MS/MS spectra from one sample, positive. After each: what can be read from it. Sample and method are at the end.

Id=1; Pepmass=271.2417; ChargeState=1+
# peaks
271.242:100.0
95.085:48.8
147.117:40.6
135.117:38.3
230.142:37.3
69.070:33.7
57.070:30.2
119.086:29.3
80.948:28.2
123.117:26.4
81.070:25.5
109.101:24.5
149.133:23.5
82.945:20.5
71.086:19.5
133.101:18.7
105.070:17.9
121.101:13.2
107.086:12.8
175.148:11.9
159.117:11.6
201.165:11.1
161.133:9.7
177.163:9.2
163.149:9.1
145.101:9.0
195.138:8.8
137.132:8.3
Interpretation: The ion is C20H31+. Estimated probability 0.95. tR 335 s.
Annotated peaks: 271.242 C20H31+ (precursor) | 201.165 C15H21+ (loss of C5H10) | 177.163 C13H21+ (loss of C7H10) | 175.148 C13H19+ (loss of C7H12) | 163.149 C12H19+ (loss of C8H12) | 161.133 C12H17+ (loss of C8H14) | 159.117 C12H15+ (loss of C8H16) | 149.133 C11H17+ (loss of C9H14) | 147.117 C11H15+ (loss of C9H16) | 145.101 C11H13+ (loss of C9H18) | 137.132 C10H17+ (loss of C10H14) | 135.117 C10H15+ (loss of C10H16) | 133.101 C10H13+ (loss of C10H18) | 123.117 C9H15+ (loss of C11H16) | 121.101 C9H13+ (loss of C11H18) | 119.086 C9H11+ (loss of C11H20) | 109.101 C8H13+ (loss of C12H18) | 107.086 C8H11+ (loss of C12H20) | 105.070 C8H9+ (loss of C12H22) | 95.085 C7H11+ (loss of C13H20) | 81.070 C6H9+ (loss of C14H22) | 71.086 C5H11+ | 69.070 C5H9+ | 57.070 C4H9+

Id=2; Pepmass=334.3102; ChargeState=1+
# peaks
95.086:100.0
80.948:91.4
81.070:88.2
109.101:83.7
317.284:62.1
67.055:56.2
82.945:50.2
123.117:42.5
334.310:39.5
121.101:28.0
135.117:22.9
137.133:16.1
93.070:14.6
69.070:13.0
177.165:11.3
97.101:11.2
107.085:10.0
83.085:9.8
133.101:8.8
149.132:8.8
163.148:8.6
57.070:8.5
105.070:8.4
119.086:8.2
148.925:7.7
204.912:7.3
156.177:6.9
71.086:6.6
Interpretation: The ion is C22H40NO+. Estimated probability 1.00. tR 335 s.
Annotated peaks: 334.310 C22H40NO+ (precursor) | 317.284 C22H37O+ (loss of NH3) | 177.165 C13H21+ (loss of C9H19NO) | 163.148 C12H19+ (loss of C10H21NO) | 149.132 C11H17+ (loss of C11H23NO) | 137.133 C10H17+ (loss of C12H23NO) | 135.117 C10H15+ (loss of C12H25NO) | 133.101 C10H13+ | 123.117 C9H15+ | 121.101 C9H13+ | 119.086 C9H11+ | 109.101 C8H13+ | 107.085 C8H11+ | 105.070 C8H9+ | 97.101 C7H13+ | 95.086 C7H11+ | 93.070 C7H9+ | 83.085 C6H11+ | 81.070 C6H9+ | 71.086 C5H11+ | 69.070 C5H9+ | 67.055 C5H7+ | 57.070 C4H9+

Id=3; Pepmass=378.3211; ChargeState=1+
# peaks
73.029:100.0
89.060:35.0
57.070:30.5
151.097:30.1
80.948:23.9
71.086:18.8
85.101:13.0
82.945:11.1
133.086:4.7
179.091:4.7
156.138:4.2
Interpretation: C20H44NO5+; most likely C20H40O5 as [M+NH4]+. No structure assigned. Estimated probability 0.95. tR 336 s.
Annotated peaks: 179.091 C7H15O5+ (loss of C13H29N) | 156.138 C9H18NO+ | 151.097 C6H15O4+ | 85.101 C6H13+ | 73.029 C3H5O2+ | 71.086 C5H11+ | 57.070 C4H9+
Candidates for C20H40O5 [M+NH4]+, with the chance of each: 0.17 CCCCCCCCCCCCCOCCOCCOCCOC=O (in silico) | 0.83 other

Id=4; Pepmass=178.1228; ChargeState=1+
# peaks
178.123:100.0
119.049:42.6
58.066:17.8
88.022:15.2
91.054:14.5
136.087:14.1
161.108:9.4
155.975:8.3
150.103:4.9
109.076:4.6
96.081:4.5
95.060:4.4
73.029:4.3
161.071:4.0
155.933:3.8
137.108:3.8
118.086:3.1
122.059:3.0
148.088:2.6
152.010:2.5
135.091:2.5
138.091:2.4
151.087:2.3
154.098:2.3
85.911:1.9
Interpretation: The ion is C11H16NO+. Estimated probability 1.00. tR 341 s.
Annotated peaks: 178.123 C11H16NO+ (precursor) | 122.059 C7H8NO+ (loss of C4H8) | 119.049 C8H7O+ (loss of C3H9N) | 96.081 C6H10N+ (loss of C5H6O) | 91.054 C7H7+ (loss of C4H9NO) | 58.066 C3H8N+ (loss of C8H8O)
Candidates for C11H16NO [M]+, with the chance of each: 0.40 trimethyl(phenacyl)azanium, C[N+](C)(C)CC(=O)c1ccccc1 | 0.14 (2-formylphenyl)methyl-trimethylazanium, C[N+](C)(C)Cc1ccccc1C=O | 0.10 (3-formylphenyl)methyl-trimethylazanium, C[N+](C)(C)Cc1cccc(C=O)c1 | 0.03 (4-formylphenyl)methyl-trimethylazanium, C[N+](C)(C)Cc1ccc(C=O)cc1 | 0.33 other

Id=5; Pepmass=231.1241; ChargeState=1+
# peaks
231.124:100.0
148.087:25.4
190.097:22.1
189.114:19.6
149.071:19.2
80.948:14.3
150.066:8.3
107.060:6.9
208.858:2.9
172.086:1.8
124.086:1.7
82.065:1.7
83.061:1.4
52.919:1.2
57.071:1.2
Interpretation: The ion is C12H15N4O+. Estimated probability 1.00. tR 342 s.
Annotated peaks: 231.124 C12H15N4O+ (precursor) | 190.097 C10H12N3O+ (loss of C2H3N) | 189.114 C10H13N4+ (loss of C2H2O) | 172.086 C10H10N3+ (loss of C2H5NO) | 150.066 C7H8N3O+ (loss of C5H7N) | 149.071 C8H9N2O+ (loss of C4H6N2) | 148.087 C8H10N3+ (loss of C4H5NO) | 124.086 C6H10N3+ (loss of C6H5NO) | 107.060 C6H7N2+ (loss of C6H8N2O) | 83.061 C4H7N2+ (loss of C8H8N2O) | 82.065 C5H8N+ (loss of C7H7N3O) | 57.071 C4H9+ (loss of C8H6N4O)

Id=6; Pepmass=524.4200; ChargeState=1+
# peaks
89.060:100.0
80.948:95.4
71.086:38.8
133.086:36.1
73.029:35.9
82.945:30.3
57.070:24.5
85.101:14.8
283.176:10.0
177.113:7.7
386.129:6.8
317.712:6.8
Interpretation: C27H58NO8+; most likely C27H54O8 as [M+NH4]+. No structure assigned. Estimated probability 0.91. tR 344 s.
Annotated peaks: 283.176 C12H27O7+ | 85.101 C6H13+ | 73.029 C3H5O2+ | 71.086 C5H11+ | 57.070 C4H9+
Candidates for C27H54O8 [M+NH4]+, with the chance of each: 0.14 CCCCCCCCCCCCCCOCCOCCOCCOCCOCCOCCOC=O (in silico) | 0.86 other

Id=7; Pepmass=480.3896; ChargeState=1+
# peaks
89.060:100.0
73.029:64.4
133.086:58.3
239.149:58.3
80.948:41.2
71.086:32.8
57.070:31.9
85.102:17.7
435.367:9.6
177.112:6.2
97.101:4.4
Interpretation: C25H54NO7+; most likely C25H50O7 as [M+NH4]+. No structure assigned. Likely class: Carboxylic acids and derivatives. Estimated probability 0.94. tR 344 s.
Annotated peaks: 435.367 C24H51O6+ (loss of CH3NO) | 239.149 C10H23O6+ | 97.101 C7H13+ | 85.102 C6H13+ | 73.029 C3H5O2+ | 71.086 C5H11+ | 57.070 C4H9+
Candidates for C25H50O7 [M+NH4]+, with the chance of each: 0.11 CCCCCCCCCCCCCCOCCOCCOCCOCCOCCOC=O (in silico) | 0.05 CCCCCCCCCCCCCOCCOCCOCCOCCOCCOC(C)=O | 0.84 other

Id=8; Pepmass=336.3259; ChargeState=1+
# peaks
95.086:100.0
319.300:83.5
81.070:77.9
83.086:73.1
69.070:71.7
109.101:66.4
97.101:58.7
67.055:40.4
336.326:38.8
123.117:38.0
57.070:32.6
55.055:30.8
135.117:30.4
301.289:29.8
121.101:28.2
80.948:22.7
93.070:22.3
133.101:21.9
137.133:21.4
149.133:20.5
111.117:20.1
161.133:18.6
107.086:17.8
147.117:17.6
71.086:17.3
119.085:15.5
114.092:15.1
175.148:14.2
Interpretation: C22H42NO+; most likely C22H41NO as [M+H]+. No structure assigned. Estimated probability 0.93. tR 350 s.
Annotated peaks: 336.326 C22H42NO+ (precursor) | 319.300 C22H39O+ (loss of NH3) | 301.289 C22H37+ (loss of H2O + NH3) | 175.148 C13H19+ (loss of C9H23NO) | 161.133 C12H17+ (loss of C10H25NO) | 149.133 C11H17+ (loss of C11H25NO) | 147.117 C11H15+ (loss of C11H27NO) | 137.133 C10H17+ (loss of C12H25NO) | 135.117 C10H15+ | 133.101 C10H13+ | 123.117 C9H15+ | 121.101 C9H13+ | 119.085 C9H11+ | 114.092 C6H12NO+ | 111.117 C8H15+ | 109.101 C8H13+ | 107.086 C8H11+ | 97.101 C7H13+ | 95.086 C7H11+ | 93.070 C7H9+ | 83.086 C6H11+ | 81.070 C6H9+ | 71.086 C5H11+ | 69.070 C5H9+ | 67.055 C5H7+ | 57.070 C4H9+ | 55.055 C4H7+

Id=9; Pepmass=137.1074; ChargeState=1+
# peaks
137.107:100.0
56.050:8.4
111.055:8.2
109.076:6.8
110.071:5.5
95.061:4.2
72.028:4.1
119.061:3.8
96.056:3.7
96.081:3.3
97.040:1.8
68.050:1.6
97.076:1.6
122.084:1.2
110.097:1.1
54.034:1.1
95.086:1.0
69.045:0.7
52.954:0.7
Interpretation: The ion is C8H13N2+. Estimated probability 0.98. tR 363 s.
Annotated peaks: 137.107 C8H13N2+ (precursor) | 122.084 C7H10N2+• | 110.097 C7H12N+ (loss of HCN) | 109.076 C6H9N2+ (loss of C2H4) | 97.076 C5H9N2+ (loss of C3H4) | 96.081 C6H10N+ (loss of C2H3N) | 95.086 C7H11+ (loss of CH2N2) | 95.061 C5H7N2+ (loss of C3H6) | 69.045 C3H5N2+ (loss of C5H8) | 68.050 C4H6N+ (loss of C4H7N) | 56.050 C3H6N+ (loss of C5H7N) | 54.034 C3H4N+ (loss of C5H9N)

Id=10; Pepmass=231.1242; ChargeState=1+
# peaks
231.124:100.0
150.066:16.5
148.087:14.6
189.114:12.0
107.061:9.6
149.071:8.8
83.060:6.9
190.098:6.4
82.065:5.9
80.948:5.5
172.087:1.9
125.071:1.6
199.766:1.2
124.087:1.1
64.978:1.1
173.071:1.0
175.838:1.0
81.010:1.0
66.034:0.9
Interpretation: The ion is C12H15N4O+. Estimated probability 1.00. tR 363 s.
Annotated peaks: 231.124 C12H15N4O+ (precursor) | 190.098 C10H12N3O+ (loss of C2H3N) | 189.114 C10H13N4+ (loss of C2H2O) | 173.071 C10H9N2O+ (loss of C2H6N2) | 172.087 C10H10N3+ (loss of C2H5NO) | 150.066 C7H8N3O+ (loss of C5H7N) | 149.071 C8H9N2O+ (loss of C4H6N2) | 148.087 C8H10N3+ (loss of C4H5NO) | 125.071 C6H9N2O+ (loss of C6H6N2) | 124.087 C6H10N3+ (loss of C6H5NO) | 107.061 C6H7N2+ (loss of C6H8N2O) | 83.060 C4H7N2+ (loss of C8H8N2O) | 82.065 C5H8N+ (loss of C7H7N3O) | 66.034 C4H4N+ (loss of C8H11N3O)

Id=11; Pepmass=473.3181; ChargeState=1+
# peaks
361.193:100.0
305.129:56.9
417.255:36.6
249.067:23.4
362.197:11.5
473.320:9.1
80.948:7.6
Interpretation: C29H46O3P+; most likely C29H45O3P as [M+H]+. No structure assigned. Estimated probability 0.94. tR 365 s.
Annotated peaks: 473.320 C29H46O3P+ (precursor) | 417.255 C25H38O3P+ (loss of C4H8) | 361.193 C21H30O3P+ (loss of C8H16) | 305.129 C17H22O3P+ (loss of C12H24) | 249.067 C13H14O3P+
Candidates for C29H45O3P [M+H]+, with the chance of each: 0.25 CC(C)(C)c1ccc(OP(C)(=O)Oc2ccc(C(C)(C)C)cc2C(C)(C)C)c(C(C)(C)C)c1 | 0.14 bis(2,4-ditert-butylphenyl) methyl phosphite, COP(Oc1ccc(C(C)(C)C)cc1C(C)(C)C)Oc1ccc(C(C)(C)C)cc1C(C)(C)C | 0.11 Cc1cc(C(C)(C)C)c(OP(O)Oc2ccc(C(C)(C)C)cc2C(C)(C)C)c(C(C)(C)C)c1 | 0.50 other

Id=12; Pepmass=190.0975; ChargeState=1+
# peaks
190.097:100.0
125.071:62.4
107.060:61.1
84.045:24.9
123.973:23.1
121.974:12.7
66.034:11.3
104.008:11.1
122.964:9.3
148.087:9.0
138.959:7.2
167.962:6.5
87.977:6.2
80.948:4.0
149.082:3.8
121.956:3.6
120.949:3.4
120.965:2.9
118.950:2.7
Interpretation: C10H12N3O+; most likely C10H11N3O as [M+H]+. No structure assigned. Estimated probability 0.91. tR 392 s.
Annotated peaks: 190.097 C10H12N3O+ (precursor) | 148.087 C8H10N3+ (loss of C2H2O) | 125.071 C6H9N2O+ (loss of C4H3N) | 107.060 C6H7N2+ (loss of C4H5NO) | 84.045 C4H6NO+ (loss of C6H6N2) | 66.034 C4H4N+ (loss of C6H8N2O)
Candidates for C10H11N3O [M+H]+, with the chance of each: 0.20 Cc1cc(C)n2c(=O)cc(C)nc2n1 (in silico) | 0.80 other

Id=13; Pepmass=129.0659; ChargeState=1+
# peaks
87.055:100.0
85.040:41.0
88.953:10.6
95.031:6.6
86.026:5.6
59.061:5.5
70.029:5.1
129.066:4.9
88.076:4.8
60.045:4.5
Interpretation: The ion is C5H9N2O2+. Estimated probability 1.00. tR 416 s.
Annotated peaks: 129.066 C5H9N2O2+ (precursor) | 87.055 C3H7N2O+ (loss of C2H2O) | 85.040 C3H5N2O+ (loss of C2H4O) | 70.029 C3H4NO+ (loss of C2H5NO) | 60.045 C2H6NO+ (loss of C3H3NO) | 59.061 C2H7N2+ (loss of C3H2O2)

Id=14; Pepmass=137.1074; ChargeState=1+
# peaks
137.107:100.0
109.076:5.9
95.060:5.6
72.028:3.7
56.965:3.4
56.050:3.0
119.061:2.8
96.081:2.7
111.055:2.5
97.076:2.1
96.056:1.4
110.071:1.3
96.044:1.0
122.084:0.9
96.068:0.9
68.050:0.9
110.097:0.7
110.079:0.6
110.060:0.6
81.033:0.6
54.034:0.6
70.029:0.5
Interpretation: The ion is C8H13N2+. Estimated probability 0.94. tR 425 s.
Annotated peaks: 137.107 C8H13N2+ (precursor) | 122.084 C7H10N2+• | 110.097 C7H12N+ (loss of HCN) | 109.076 C6H9N2+ (loss of C2H4) | 97.076 C5H9N2+ (loss of C3H4) | 96.081 C6H10N+ (loss of C2H3N) | 95.060 C5H7N2+ (loss of C3H6) | 68.050 C4H6N+ (loss of C4H7N) | 56.050 C3H6N+ (loss of C5H7N) | 54.034 C3H4N+ (loss of C5H9N)

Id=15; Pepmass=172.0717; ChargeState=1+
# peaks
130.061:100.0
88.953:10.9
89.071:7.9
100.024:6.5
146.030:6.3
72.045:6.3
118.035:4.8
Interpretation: C6H10N3O3+; most likely C6H9N3O3 as [M+H]+. No structure assigned. Estimated probability 0.95. tR 427 s.
Annotated peaks: 130.061 C4H8N3O2+ (loss of C2H2O) | 89.071 C3H9N2O+ (loss of C3HNO2) | 72.045 C3H6NO+ (loss of C3H4N2O2)
Candidates for C6H9N3O3 [M+H]+, with the chance of each: 0.09 CC(=O)NC1CNC(=O)NC1=O (in silico) | 0.08 N-(4-methyl-2,5-dioxoimidazolidin-4-yl)acetamide, CC(=O)NC1(C)NC(=O)NC1=O | 0.07 N-[(2,5-dioxoimidazolidin-4-yl)methyl]acetamide, CC(=O)NCC1NC(=O)NC1=O | 0.05 N-(3-methyl-2,5-dioxoimidazolidin-4-yl)acetamide, CC(=O)NC1C(=O)NC(=O)N1C | 0.71 other

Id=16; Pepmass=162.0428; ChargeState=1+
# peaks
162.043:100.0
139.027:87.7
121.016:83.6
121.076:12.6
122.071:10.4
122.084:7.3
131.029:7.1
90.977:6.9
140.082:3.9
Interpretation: Unassigned. tR 440 s.

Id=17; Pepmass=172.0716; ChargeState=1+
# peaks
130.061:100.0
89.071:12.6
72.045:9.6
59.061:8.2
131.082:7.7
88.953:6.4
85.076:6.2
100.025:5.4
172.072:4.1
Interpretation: C6H10N3O3+; most likely C6H9N3O3 as [M+H]+. No structure assigned. Estimated probability 0.97. tR 450 s.
Annotated peaks: 172.072 C6H10N3O3+ (precursor) | 130.061 C4H8N3O2+ (loss of C2H2O) | 89.071 C3H9N2O+ (loss of C3HNO2) | 85.076 C4H9N2+ (loss of C2HNO3) | 72.045 C3H6NO+ (loss of C3H4N2O2) | 59.061 C2H7N2+ (loss of C4H3NO3)
Candidates for C6H9N3O3 [M+H]+, with the chance of each: 0.09 CC(=O)NC1CNC(=O)NC1=O (in silico) | 0.08 N-(4-methyl-2,5-dioxoimidazolidin-4-yl)acetamide, CC(=O)NC1(C)NC(=O)NC1=O | 0.07 N-[(2,5-dioxoimidazolidin-4-yl)methyl]acetamide, CC(=O)NCC1NC(=O)NC1=O | 0.05 N-(3-methyl-2,5-dioxoimidazolidin-4-yl)acetamide, CC(=O)NC1C(=O)NC(=O)N1C | 0.71 other

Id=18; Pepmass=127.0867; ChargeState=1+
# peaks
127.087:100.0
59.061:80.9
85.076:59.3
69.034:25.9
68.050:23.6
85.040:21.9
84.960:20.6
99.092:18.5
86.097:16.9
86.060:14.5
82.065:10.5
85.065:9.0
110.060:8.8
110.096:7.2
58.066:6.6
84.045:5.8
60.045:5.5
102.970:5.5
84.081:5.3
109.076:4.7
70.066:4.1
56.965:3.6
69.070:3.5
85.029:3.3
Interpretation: C6H11N2O+; most likely C6H10N2O as [M+H]+. No structure assigned. Estimated probability 0.90. tR 465 s.
Annotated peaks: 127.087 C6H11N2O+ (precursor) | 110.060 C6H8NO+ (loss of NH3) | 109.076 C6H9N2+ (loss of H2O) | 99.092 C5H11N2+ (loss of CO) | 86.060 C4H8NO+ (loss of C2H3N) | 85.076 C4H9N2+ (loss of C2H2O) | 85.065 C5H9O+ (loss of CH2N2) | 85.040 C3H5N2O+ (loss of C3H6) | 84.081 C5H10N+ (loss of HNCO) | 84.045 C4H6NO+ (loss of C2H5N) | 82.065 C5H8N+ (loss of CH3NO) | 70.066 C4H8N+ (loss of C2H3NO) | 69.070 C5H9+ (loss of CH2N2O) | 69.034 C4H5O+ (loss of C2H6N2) | 68.050 C4H6N+ (loss of C2H5NO) | 60.045 C2H6NO+ (loss of C4H5N) | 59.061 C2H7N2+ (loss of C4H4O) | 58.066 C3H8N+ (loss of C3H3NO)
Candidates for C6H10N2O [M+H]+, with the chance of each: 0.45 2,4-dimethyl-4,5-dihydro-1H-pyrimidin-6-one, CC1=NC(C)CC(=O)N1 | 0.06 2-methyl-1,4,5,6-tetrahydro-1,3-diazepin-7-one, CC1=NCCCC(=O)N1 | 0.49 other

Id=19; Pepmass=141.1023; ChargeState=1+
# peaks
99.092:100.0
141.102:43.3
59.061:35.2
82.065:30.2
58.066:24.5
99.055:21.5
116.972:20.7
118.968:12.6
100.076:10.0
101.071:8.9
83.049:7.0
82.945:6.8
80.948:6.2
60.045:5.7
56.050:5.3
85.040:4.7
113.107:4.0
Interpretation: C7H13N2O+; most likely C7H12N2O as [M+H]+. No structure assigned. Estimated probability 0.91. tR 488 s.
Annotated peaks: 141.102 C7H13N2O+ (precursor) | 113.107 C6H13N2+ (loss of CO) | 101.071 C4H9N2O+ (loss of C3H4) | 100.076 C5H10NO+ (loss of C2H3N) | 99.092 C5H11N2+ (loss of C2H2O) | 99.055 C4H7N2O+ (loss of C3H6) | 85.040 C3H5N2O+ (loss of C4H8) | 83.049 C5H7O+ (loss of C2H6N2) | 82.065 C5H8N+ (loss of C2H5NO) | 60.045 C2H6NO+ (loss of C5H7N) | 59.061 C2H7N2+ (loss of C5H6O) | 58.066 C3H8N+ (loss of C4H5NO) | 56.050 C3H6N+ (loss of C4H7NO)

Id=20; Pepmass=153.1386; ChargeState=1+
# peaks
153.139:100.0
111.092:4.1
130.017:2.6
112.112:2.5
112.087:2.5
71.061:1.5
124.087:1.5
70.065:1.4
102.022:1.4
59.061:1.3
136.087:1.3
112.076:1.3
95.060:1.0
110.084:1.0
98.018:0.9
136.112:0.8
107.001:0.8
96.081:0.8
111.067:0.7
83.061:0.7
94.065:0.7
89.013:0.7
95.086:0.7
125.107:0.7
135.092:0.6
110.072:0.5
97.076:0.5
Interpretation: The ion is C9H17N2+. Estimated probability 0.96. tR 492 s.
Annotated peaks: 153.139 C9H17N2+ (precursor) | 136.112 C9H14N+ (loss of NH3) | 125.107 C7H13N2+ (loss of C2H4) | 112.112 C7H14N+ (loss of C2H3N) | 111.092 C6H11N2+ (loss of C3H6) | 97.076 C5H9N2+ (loss of C4H8) | 96.081 C6H10N+ (loss of C3H7N) | 95.086 C7H11+ (loss of C2H6N2) | 95.060 C5H7N2+ (loss of C4H10) | 94.065 C6H8N+ (loss of C3H9N) | 83.061 C4H7N2+ (loss of C5H10) | 71.061 C3H7N2+ (loss of C6H10) | 70.065 C4H8N+ (loss of C5H9N) | 59.061 C2H7N2+ (loss of C7H10)

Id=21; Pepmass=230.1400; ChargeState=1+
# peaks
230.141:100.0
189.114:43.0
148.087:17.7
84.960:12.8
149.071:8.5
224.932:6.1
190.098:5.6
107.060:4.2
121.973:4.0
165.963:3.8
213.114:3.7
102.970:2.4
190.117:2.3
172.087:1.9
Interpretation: The ion is C12H16N5+. Estimated probability 0.93. tR 493 s.
Annotated peaks: 230.141 C12H16N5+ (precursor) | 213.114 C12H13N4+ (loss of NH3) | 189.114 C10H13N4+ (loss of C2H3N) | 172.087 C10H10N3+ (loss of C2H6N2) | 148.087 C8H10N3+ (loss of C4H6N2) | 107.060 C6H7N2+ (loss of C6H9N3)

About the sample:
Source given for the study: environmental samples
Acquired on: Q Exactive
Preparation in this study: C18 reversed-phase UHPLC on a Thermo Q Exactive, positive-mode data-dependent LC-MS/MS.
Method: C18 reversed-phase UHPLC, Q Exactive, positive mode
Data set: EMP 500 Metabolomics
Keywords: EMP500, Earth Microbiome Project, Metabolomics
